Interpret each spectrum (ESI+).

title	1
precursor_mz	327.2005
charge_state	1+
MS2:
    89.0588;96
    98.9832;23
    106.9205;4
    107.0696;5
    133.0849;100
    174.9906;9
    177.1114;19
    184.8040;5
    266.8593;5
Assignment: heptaethylene glycol, OCCOCCOCCOCCOCCOCCOCCO or a close isomer (C14H30O8, [M+H]+). (p = 0.93). Observed at 5.8 min.
Structure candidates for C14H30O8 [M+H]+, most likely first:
heptaethylene glycol, OCCOCCOCCOCCOCCOCCOCCO (0.48)
not listed (0.52)
Assigned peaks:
89.0588 = C4H9O2+
107.0696 = C4H11O3+

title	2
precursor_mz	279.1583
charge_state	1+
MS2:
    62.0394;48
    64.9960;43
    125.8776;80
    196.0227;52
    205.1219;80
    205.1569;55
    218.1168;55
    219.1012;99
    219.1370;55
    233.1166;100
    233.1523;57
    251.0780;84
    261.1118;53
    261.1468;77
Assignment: Ion formula C16H23O4+; adduct and structure open. (p = 0.98). Observed at 6.0 min.
Structure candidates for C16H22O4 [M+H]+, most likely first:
3-(2-adamantylidene)-4-ethoxy-4-oxobutanoic acid, CCOC(=O)C(CC(=O)O)=C1C2CC3CC(C2)CC1C3 (0.13)
COc1cc(C(=O)O)c(O)c2c1C(C)(C)CCC2(C)C (0.06)
not listed (0.81)
Assigned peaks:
205.1219 = C13H17O2+ (loss of C3H6O2)
205.1569 = C14H21O+ (loss of C2H2O3)
219.1012 = C13H15O3+ (loss of C3H8O)
219.1370 = C14H19O2+ (loss of C2H4O2)
233.1166 = C14H17O3+ (loss of C2H6O)
233.1523 = C15H21O2+ (loss of CH2O2)
261.1468 = C16H21O3+ (loss of H2O)

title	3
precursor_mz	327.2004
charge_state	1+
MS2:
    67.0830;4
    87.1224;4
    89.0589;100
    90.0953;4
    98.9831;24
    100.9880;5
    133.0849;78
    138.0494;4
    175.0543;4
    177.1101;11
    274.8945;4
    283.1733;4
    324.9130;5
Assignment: heptaethylene glycol, OCCOCCOCCOCCOCCOCCOCCO or a close isomer (C14H30O8, [M+H]+). Likely class: Organooxygen compounds. (p = 0.93). Observed at 5.5 min.
Structure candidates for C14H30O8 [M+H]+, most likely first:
heptaethylene glycol, OCCOCCOCCOCCOCCOCCOCCO (0.48)
not listed (0.52)
Assigned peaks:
89.0589 = C4H9O2+
283.1733 = C12H27O7+ (loss of C2H4O)

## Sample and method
Source given for the study: environmental samples
Instrument: LTQ Orbitrap Elite
This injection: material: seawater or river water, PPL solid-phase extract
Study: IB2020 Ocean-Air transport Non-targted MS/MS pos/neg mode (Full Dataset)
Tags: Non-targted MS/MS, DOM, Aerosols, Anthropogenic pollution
